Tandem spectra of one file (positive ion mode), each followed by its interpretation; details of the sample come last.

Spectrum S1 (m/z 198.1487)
67.0549 15 C5H7+
69.0705 49 C5H9+
93.0703 28 C7H9+
97.0651 18 C6H9O+
107.0859 33 C8H11+ (C3H9NO2 lost)
135.1167 70 C10H15+ (CH5NO2 lost)
152.1433 84 C10H18N+ (CH2O2 lost)
153.1273 35 C10H17O+ (CH3NO lost)
170.1542 14 C10H20NO+ (CO lost)
198.1488 100 C11H20NO2+ precursor
ID: Composition C11H20NO2+; not identified further. Estimated probability 1.00. Eluted at 213 s.
Possible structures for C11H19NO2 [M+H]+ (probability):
azacyclododecane-2,12-dione, O=C1CCCCCCCCCC(=O)N1 0.11
something else 0.89

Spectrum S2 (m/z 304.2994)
58.0659 24 C3H8N+
90.9770 4
91.0547 51 C7H7+
212.2372 29 C14H30N+ (C7H8 lost)
213.2395 3
277.1320 8
304.2998 100 C21H38N+ precursor
ID: [M]+ of C21H38N: Benzododecinium, CCCCCCCCCCCC[N+](C)(C)Cc1ccccc1, or an isomer much like it. Estimated probability 0.96. Eluted at 371 s.
Possible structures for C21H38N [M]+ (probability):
Benzododecinium, CCCCCCCCCCCC[N+](C)(C)Cc1ccccc1 0.96
something else 0.04

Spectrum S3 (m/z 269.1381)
54.0693 6
110.9422 5
149.0961 17 C10H13O+
209.1170 100 C12H17O3+ (C2H4O2 lost)
239.0160 6
251.1260 12
269.1353 8
ID: Ion C14H21O5+, likely [M+H]+ of C14H20O5; structure open. Estimated probability 0.93. Eluted at 264 s.
Possible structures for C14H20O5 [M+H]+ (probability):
3,4-dimethyl-5-carboxyethyl-2-furanpentanoic acid, Cc1c(CCCCC(=O)O)oc(CCC(=O)O)c1C 0.45
CCCCCc1oc(CCC(=O)O)c(C(=O)O)c1C 0.21
2-[3-(carboxymethyl)-5-hydroxy-1-adamantyl]acetic acid, O=C(O)CC12CC3CC(O)(C1)CC(CC(=O)O)(C3)C2 0.04
CC1CCC2CC(=O)OC3OC4(C)CCC1C23OO4 0.03
something else 0.27

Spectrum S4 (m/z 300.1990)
79.0550 21 C6H7+
81.0705 28 C6H9+
93.0705 41 C7H9+
107.0857 44 C8H11+
121.0653 16 C8H9O+
121.1015 25 C9H13+
163.1481 100 C12H19+
187.1486 20 C14H19+
205.1588 16 C14H21O+ (C2H9NOS lost)
283.1719 31 C16H27O2S+ (NH3 lost)
ID: Composition C16H30NO2S+; not identified further. Estimated probability 0.93. Eluted at 291 s.

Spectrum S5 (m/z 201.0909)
117.0701 3
131.0490 2
131.0856 3
145.1012 23 C11H13+ (C2O2 lost)
155.0858 1
173.0961 100 C12H13O+ (CO lost)
174.0994 5
201.0909 11 C13H13O2+ precursor
ID: Composition C13H13O2+; not identified further. Estimated probability 0.99. Eluted at 350 s.

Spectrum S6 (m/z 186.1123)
80.0500 5 C5H6N+
84.0451 5 C4H6NO+
84.0814 10 C5H10N+
84.9601 4
86.0968 7 C5H12N+
122.0963 19 C8H12N+ (CH2O2 + H2O lost)
140.1069 100 C8H14NO+ (CH2O2 lost)
141.1105 4
163.9400 5
186.1124 38 C9H16NO3+ precursor
ID: Ion C9H16NO3+, likely [M+H]+ of C9H15NO3; structure open. Likely class: Carboxylic acids and derivatives. Estimated probability 0.91. Eluted at 159 s.

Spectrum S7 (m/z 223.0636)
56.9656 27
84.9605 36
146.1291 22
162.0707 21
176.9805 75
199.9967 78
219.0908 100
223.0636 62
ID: Not annotated. Eluted at 280 s.

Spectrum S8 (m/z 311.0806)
68.0502 5
92.0499 10 C6H6N+
108.0447 39 C6H6NO+
155.0689 5
156.0113 69 C6H6NO2S+
156.0767 97 C6H10N3O2+
218.0229 11 C6H8N3O4S+ (C6H7N lost)
236.0332 7
245.1031 17 C12H13N4O2+ (H2O2S lost)
311.0805 100 C12H15N4O4S+ precursor
ID: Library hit: Sulfadimethoxine; C12H14N4O4S; [M+H]+; COc1cc(NS(=O)(=O)c2ccc(N)cc2)nc(OC)n1. Ambiguous: Sulfadoxine (COc1ncnc(NS(=O)(=O)c2ccc(N)cc2)c1OC) fits too. Eluted at 217 s.

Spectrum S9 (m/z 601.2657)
57.9223 2
243.1122 6 C14H15N2O2+
255.1124 3
271.1435 4 C16H19N2O2+
285.1236 13 C16H17N2O3+
299.1389 100 C17H19N2O3+
300.1430 9
301.1187 3
301.1553 6 C17H21N2O3+
303.1336 11 C16H19N2O4+
ID: Composition C33H37N4O7+; not identified further. Likely class: Tetrapyrroles and derivatives. Estimated probability 0.95. Eluted at 292 s.

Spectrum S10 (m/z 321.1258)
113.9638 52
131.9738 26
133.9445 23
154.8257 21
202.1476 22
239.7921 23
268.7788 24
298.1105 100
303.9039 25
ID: Unknown. Eluted at 370 s.

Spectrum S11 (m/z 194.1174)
58.0659 16 C3H8N+
84.9604 7
95.0496 10 C6H7O+ (C5H9NO lost)
107.0496 3 C7H7O+ (C4H9NO lost)
111.9685 5
129.9787 4
135.0441 49 C8H7O2+ (C3H9N lost)
149.0599 5 C9H9O2+ (C2H7N lost)
167.0702 15
194.1173 100 C11H16NO2+ precursor
ID: Composition C11H16NO2+; not identified further. Estimated probability 0.97. Eluted at 336 s.

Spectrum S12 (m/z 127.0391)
53.0394 38 C4H5+ (C2H2O3 lost)
56.9655 8
57.9356 4
67.9355 5
81.0341 55 C5H5O+ (CH2O2 lost)
84.9602 53
99.0444 100 C5H7O2+ (CO lost)
102.9706 12
116.9723 5
120.9807 8
ID: Composition C6H7O3+; not identified further. Estimated probability 1.00. Eluted at 264 s.

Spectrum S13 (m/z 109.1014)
55.0551 8 C4H7+ (C4H6 lost)
67.0549 100 C5H7+ (C3H6 lost)
67.9355 11
72.9378 6
79.0548 5 C6H7+ (C2H6 lost)
81.0704 27 C6H9+ (C2H4 lost)
86.0069 7
87.0045 96
96.0097 17
109.1015 85 C8H13+ precursor
ID: Composition C8H13+; not identified further. Estimated probability 1.00. Eluted at 155 s.

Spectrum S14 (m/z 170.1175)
55.0551 35 C4H7+
67.0550 30 C5H7+
79.0548 43 C6H7+ (C3H9NO2 lost)
83.0861 71 C6H11+ (C3H5NO2 lost)
97.1016 97 C7H13+ (C2H3NO2 lost)
107.0859 100 C8H11+ (CH5NO2 lost)
124.1122 49 C8H14N+ (CH2O2 lost)
125.0962 97 C8H13O+ (CH3NO lost)
135.0805 45 C9H11O+ (H2O + NH3 lost)
170.1176 76 C9H16NO2+ precursor
ID: Composition C9H16NO2+; not identified further. Estimated probability 1.00. Eluted at 153 s.
Possible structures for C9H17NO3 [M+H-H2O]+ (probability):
9-amino-9-oxononanoic acid, NC(=O)CCCCCCCC(=O)O 0.10
something else 0.90

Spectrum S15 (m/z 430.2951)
76.0399 43 C2H6NO2+
107.0857 16 C8H11+
158.0811 23 C7H12NO3+
199.1478 24 C15H19+
209.1327 46 C16H17+
213.1635 26 C16H21+
227.1430 28 C16H19O+
319.2416 51 C24H31+
337.2523 69 C24H33O+ (C2H7NO3 lost)
412.2849 100 C26H38NO3+ (H2O lost)
ID: Composition C26H40NO4+; not identified further. Likely class: Steroids and steroid derivatives. Estimated probability 1.00. Eluted at 270 s.

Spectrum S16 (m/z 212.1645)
69.0705 28 C5H9+
81.0704 25 C6H9+
83.0860 37 C6H11+
93.0703 22 C7H9+
107.0858 17 C8H11+
149.1325 60 C11H17+ (CH5NO2 lost)
166.1590 82 C11H20N+ (CH2O2 lost)
167.1427 18 C11H19O+ (CH3NO lost)
184.1694 16 C11H22NO+ (CO lost)
212.1644 100 C12H22NO2+ precursor
ID: Composition C12H22NO2+; not identified further. Estimated probability 1.00. Eluted at 237 s.
Possible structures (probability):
azacyclotridecane-2,13-dione, O=C1CCCCCCCCCCC(=O)N1 as [M+H]+ 0.16
12-amino-12-oxododecanoic acid, NC(=O)CCCCCCCCCCC(=O)O as [M+H-H2O]+ (in silico) 0.09
something else 0.75

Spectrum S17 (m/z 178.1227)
55.9351 4
58.0659 20 C3H8N+
91.0549 13 C7H7+ (C4H9NO lost)
119.0493 44 C8H7O+ (C3H9N lost)
128.9513 7
131.9744 4
146.9616 8
155.9744 9
172.9523 9
178.1224 100 C11H16NO+ precursor
ID: Composition C11H16NO+; not identified further. Estimated probability 1.00. Eluted at 236 s.
Possible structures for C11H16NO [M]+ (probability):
(2-formylphenyl)methyl-trimethylazanium, C[N+](C)(C)Cc1ccccc1C=O 0.28
trimethyl(phenacyl)azanium, C[N+](C)(C)CC(=O)c1ccccc1 0.17
(3-formylphenyl)methyl-trimethylazanium, C[N+](C)(C)Cc1cccc(C=O)c1 0.11
(4-formylphenyl)methyl-trimethylazanium, C[N+](C)(C)Cc1ccc(C=O)cc1 0.07
something else 0.37

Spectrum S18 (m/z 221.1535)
81.0705 15 C6H9+
93.0704 15 C7H9+
105.0704 13 C8H9+
107.0860 37 C8H11+
119.0858 23 C9H11+
159.1166 20 C12H15+ (C2H6O2 lost)
161.1326 100 C12H17+ (C2H4O2 lost)
185.1329 20 C14H17+ (2 H2O lost)
203.1433 33 C14H19O+ (H2O lost)
221.1536 60 C14H21O2+ precursor
ID: Composition C14H21O2+; not identified further. Estimated probability 1.00. Eluted at 308 s.

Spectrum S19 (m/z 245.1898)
105.0703 18 C8H9+
117.0700 10 C9H9+
131.0861 20 C10H11+
145.1010 9 C11H13+
147.0806 9 C10H11O+ (C7H14 lost)
147.1173 8 C11H15+ (C6H10O lost)
161.1327 24 C12H17+ (C5H8O lost)
175.1112 8 C12H15O+ (C5H10 lost)
201.1636 16 C15H21+ (C2H4O lost)
245.1898 100 C17H25O+ precursor
ID: Composition C17H25O+; not identified further. Estimated probability 1.00. Eluted at 349 s.
Possible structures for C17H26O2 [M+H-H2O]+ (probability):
5-(4-hexylphenyl)pentanoic acid, CCCCCCc1ccc(CCCCC(=O)O)cc1 0.06
6-(4-pentylphenyl)hexanoic acid, CCCCCc1ccc(CCCCCC(=O)O)cc1 0.05
something else 0.89

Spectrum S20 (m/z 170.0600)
83.0858 1
88.9533 2
97.0077 1
108.9903 1
115.0545 12 C9H7+ (C2HNO lost)
136.9544 1
142.0652 14 C10H8N+ (CO lost)
146.9816 3
147.9449 3
170.0600 100 C11H8NO+ precursor
ID: Composition C11H8NO+; not identified further. Estimated probability 0.98. Eluted at 248 s.
Possible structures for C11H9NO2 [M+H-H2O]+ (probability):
Indoleacrylic acid, O=C(O)C=Cc1c[nH]c2ccccc12 0.37
3-amino-2-naphthoic acid, Nc1cc2ccccc2cc1C(=O)O 0.09
something else 0.54

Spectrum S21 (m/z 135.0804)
55.0187 12 C3H3O+ (C6H8 lost)
55.9352 12
76.9336 6
79.0548 100 C6H7+ (C3H4O lost)
91.0549 10 C7H7+ (C2H4O lost)
93.0704 6 C7H9+ (C2H2O lost)
107.0495 6 C7H7O+ (C2H4 lost)
107.0859 33 C8H11+ (CO lost)
117.0701 11 C9H9+ (H2O lost)
135.0804 69 C9H11O+ precursor
ID: Composition C9H11O+; not identified further. Estimated probability 1.00. Eluted at 153 s.

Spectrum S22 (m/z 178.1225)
58.0659 18 C3H8N+
91.0548 15 C7H7+ (C4H9NO lost)
119.0491 55 C8H7O+ (C3H9N lost)
128.9509 4
141.9578 5
146.9614 10
150.0551 10
155.9744 6
172.9518 13
178.1225 100 C11H16NO+ precursor
ID: Composition C11H16NO+; not identified further. Estimated probability 1.00. Eluted at 176 s.
Possible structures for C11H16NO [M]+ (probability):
(2-formylphenyl)methyl-trimethylazanium, C[N+](C)(C)Cc1ccccc1C=O 0.24
trimethyl(phenacyl)azanium, C[N+](C)(C)CC(=O)c1ccccc1 0.14
(3-formylphenyl)methyl-trimethylazanium, C[N+](C)(C)Cc1cccc(C=O)c1 0.11
(4-formylphenyl)methyl-trimethylazanium, C[N+](C)(C)Cc1ccc(C=O)cc1 0.05
something else 0.46

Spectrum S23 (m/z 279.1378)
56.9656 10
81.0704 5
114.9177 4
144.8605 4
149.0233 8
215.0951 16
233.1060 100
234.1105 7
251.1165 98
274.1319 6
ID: Unknown. Eluted at 326 s.

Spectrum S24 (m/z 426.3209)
81.0706 5 C6H9+
147.1168 6 C11H15+
209.1331 5 C16H17+
213.1641 11 C16H21+
245.1532 8
319.2410 7
337.2540 5
355.2628 100 C24H35O2+ (H9NO3 lost)
356.2651 11
373.2745 32 C24H37O3+ (2 H2O + NH3 lost)
ID: C24H40O5, [M+NH4]+: cholic acid or an isomer (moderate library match). OC(=O)CCC(C)C1CCC2C3C(O)CC4CC(O)CCC4(C)C3CC(O)C12C. Class: Steroids and steroid derivatives. Eluted at 297 s.

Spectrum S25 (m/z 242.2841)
57.0707 21 C4H9+
71.0862 22 C5H11+
130.1589 11 C8H20N+
185.1789 1
242.2840 100 C16H36N+ precursor
ID: Composition C16H36N+; not identified further. Likely class: Organonitrogen compounds. Estimated probability 1.00. Eluted at 322 s.

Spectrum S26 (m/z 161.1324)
67.0550 11 C5H7+ (C7H10 lost)
81.0707 18 C6H9+ (C6H8 lost)
84.9604 13
91.0548 21 C7H7+ (C5H10 lost)
93.0704 9 C7H9+ (C5H8 lost)
105.0704 57 C8H9+ (C4H8 lost)
111.9687 15
119.0858 54 C9H11+ (C3H6 lost)
133.1014 37 C10H13+ (C2H4 lost)
161.1326 100 C12H17+ precursor
ID: Composition C12H17+; not identified further. Estimated probability 0.99. Eluted at 308 s.

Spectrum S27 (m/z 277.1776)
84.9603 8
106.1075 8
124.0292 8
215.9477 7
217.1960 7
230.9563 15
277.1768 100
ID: No confident match or formula. Eluted at 312 s.

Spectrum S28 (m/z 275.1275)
67.9231 5
69.0711 5
84.9602 6
85.1221 5
133.0649 12 C9H9O+
151.0755 7 C9H11O2+
162.0671 6 C10H10O2+•
179.0701 12 C10H11O3+ (C6H8O lost)
202.1558 6
275.1278 100 C16H19O4+ precursor
ID: Composition C16H19O4+; not identified further. Estimated probability 0.99. Eluted at 267 s.

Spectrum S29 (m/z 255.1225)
135.0805 16 C9H11O+
149.0961 8 C10H13O+
191.1071 5 C12H15O2+ (CH2O2 + H2O lost)
195.1016 100 C11H15O3+ (C2H4O2 lost)
196.1041 8
204.9331 5
222.9433 5
232.9286 8
237.1120 14 C13H17O4+ (H2O lost)
250.9390 7
ID: Ion C13H19O5+, likely [M+H]+ of C13H18O5; structure open. Estimated probability 0.96. Eluted at 245 s.
Possible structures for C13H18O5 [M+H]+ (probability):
3,4-dimethyl-5-carboxyethyl-2-furanbutanoic acid, Cc1c(CCCC(=O)O)oc(CCC(=O)O)c1C 0.49
4-methyl-5-carboxyethyl-2-furanpentanoic acid, Cc1cc(CCCCC(=O)O)oc1CCC(=O)O 0.11
something else 0.40

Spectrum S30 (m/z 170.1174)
79.0548 37 C6H7+ (C3H9NO2 lost)
93.0703 84 C7H9+ (C2H7NO2 lost)
107.0858 66 C8H11+ (CH5NO2 lost)
109.0650 15 C7H9O+ (C2H7NO lost)
111.0805 14 C7H11O+ (C2H5NO lost)
125.0963 38 C8H13O+ (CH3NO lost)
135.0804 100 C9H11O+ (H2O + NH3 lost)
152.1068 55 C9H14NO+ (H2O lost)
153.0906 34 C9H13O2+ (NH3 lost)
170.1176 48 C9H16NO2+ precursor
ID: Composition C9H16NO2+; not identified further. Estimated probability 1.00. Eluted at 376 s.

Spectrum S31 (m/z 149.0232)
67.9356 21
79.0550 13
90.9038 16
93.0703 25
105.0339 100 C7H5O+ (CO2 lost)
121.0287 45 C7H5O2+ (CO lost)
122.0195 15
126.9723 12
130.0288 19
149.0234 100 C8H5O3+ precursor
ID: Composition C8H5O3+; not identified further. Estimated probability 0.99. Eluted at 348 s.

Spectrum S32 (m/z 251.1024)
70.0294 12 C3H4NO+
88.0398 59 C3H6NO2+
94.0656 46 C6H8N+
120.0443 14 C7H6NO+
130.0499 22 C5H8NO3+
146.0599 100 C9H8NO+
150.0550 11 C8H8NO2+
158.0448 31 C6H8NO4+ (C6H7N lost)
174.0549 64 C10H8NO2+ (C2H7NO2 lost)
192.0654 30 C10H10NO3+ (C2H5NO lost)
ID: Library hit: CC(=O)NC(CC(=O)c1ccccc1N)C(=O)O; C12H14N2O4; [M+H]+. Eluted at 148 s.

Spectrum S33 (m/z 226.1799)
69.0705 12 C5H9+
81.0704 31 C6H9+
83.0861 29 C6H11+
95.0859 26 C7H11+
97.1016 21 C7H13+
107.0858 22 C8H11+
121.1013 19 C9H13+
163.1480 37 C12H19+ (CH5NO2 lost)
180.1745 77 C12H22N+ (CH2O2 lost)
226.1800 100 C13H24NO2+ precursor
ID: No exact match. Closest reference: FA 13:1;O2 ([M+H-H2O]+ 227.1642), shifted by -0.9840 (+HN -O). That gives C13H24NO2+. Reads as O replaced by NH (such as acid to amide). The scaffold is a hypothesis. Eluted at 260 s.

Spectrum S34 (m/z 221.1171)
57.0707 48 C4H9+
84.9604 22
90.9776 7
102.9708 5
120.9813 7
146.1518 6
147.0441 100 C9H7O2+ (C4H10O lost)
148.9695 5
165.0547 40 C9H9O3+ (C4H8 lost)
203.1062 9 C13H15O2+ (H2O lost)
ID: Ion C13H17O3+, likely [M+H]+ of C13H16O3; structure open. Likely class: Cinnamic acids and derivatives. Estimated probability 0.98. Eluted at 359 s.
Possible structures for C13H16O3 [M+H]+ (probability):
3-(3-tert-butyl-4-hydroxyphenyl)prop-2-enoic acid, CC(C)(C)c1cc(C=CC(=O)O)ccc1O 0.47
3-(4-butoxyphenyl)prop-2-enoic acid, CCCCOc1ccc(C=CC(=O)O)cc1 0.06
3-(5-tert-butyl-2-hydroxyphenyl)prop-2-enoic acid, CC(C)(C)c1ccc(O)c(C=CC(=O)O)c1 0.05
3-[4-(2-methylpropoxy)phenyl]prop-2-enoic acid, CC(C)COc1ccc(C=CC(=O)O)cc1 0.04
something else 0.38

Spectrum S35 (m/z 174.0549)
118.0652 3
122.0195 2
132.0443 13 C8H6NO+ (C2H2O lost)
133.9267 2
146.0600 100 C9H8NO+ (CO lost)
147.0635 5
148.9766 3
150.0139 4
151.9377 7
174.0549 45 C10H8NO2+ precursor
ID: Composition C10H8NO2+; not identified further. Estimated probability 1.00. Eluted at 149 s.
Possible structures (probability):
(2-oxo-2,3-dihydro-1H-indol-3-yl)acetic acid, O=C(O)CC1C(O)=Nc2ccccc21 as [M+H-H2O]+ 0.26
N-Phenylmaleimide, O=C1C=CC(=O)N1c1ccccc1 as [M+H]+ 0.04
something else 0.70

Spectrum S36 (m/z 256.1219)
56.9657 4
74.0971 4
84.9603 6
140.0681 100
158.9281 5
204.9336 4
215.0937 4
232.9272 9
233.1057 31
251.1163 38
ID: Unassigned. Eluted at 325 s.

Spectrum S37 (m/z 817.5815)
159.1169 5 C12H15+
199.1482 3
213.1635 5 C16H21+
245.1544 4
319.2422 4 C24H31+
337.2526 6 C24H33O+
355.2628 100 C24H35O2+
356.2670 12
373.2735 40 C24H37O3+
374.2760 4
ID: Composition C48H81O10+; not identified further. Estimated probability 1.00. Eluted at 298 s.
Possible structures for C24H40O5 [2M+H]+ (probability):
cholic acid, CC(CCC(=O)O)C1CCC2C3C(O)CC4CC(O)CCC4(C)C3CC(O)C12C 0.30
something else 0.70

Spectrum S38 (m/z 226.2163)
69.0705 92 C5H9+
83.0860 54 C6H11+
95.0858 44 C7H11+
97.1015 45 C7H13+
109.1016 35 C8H13+
111.1169 35 C8H15+
135.1169 43
191.1793 70 C14H23+ (H2O + NH3 lost)
209.1899 48 C14H25O+ (NH3 lost)
226.2162 100 C14H28NO+ precursor
ID: Composition C14H28NO+; not identified further. Estimated probability 1.00. Eluted at 375 s.

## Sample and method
Species: Rattus norvegicus
MS platform: Q Exactive
Sample: sleep: ad libitum; method: C18 reverse phase, positive mode, Q Exactive; treatment: control diet; time: time point 4; extract: methanol-water methanol-water (4:1); strain: Sprague Dawley; material: blood plasma; latitude and longitude as deposited: 42.06 N, 87.67 W
Dataset: ONR Primary - Stool and Plasma
Tags: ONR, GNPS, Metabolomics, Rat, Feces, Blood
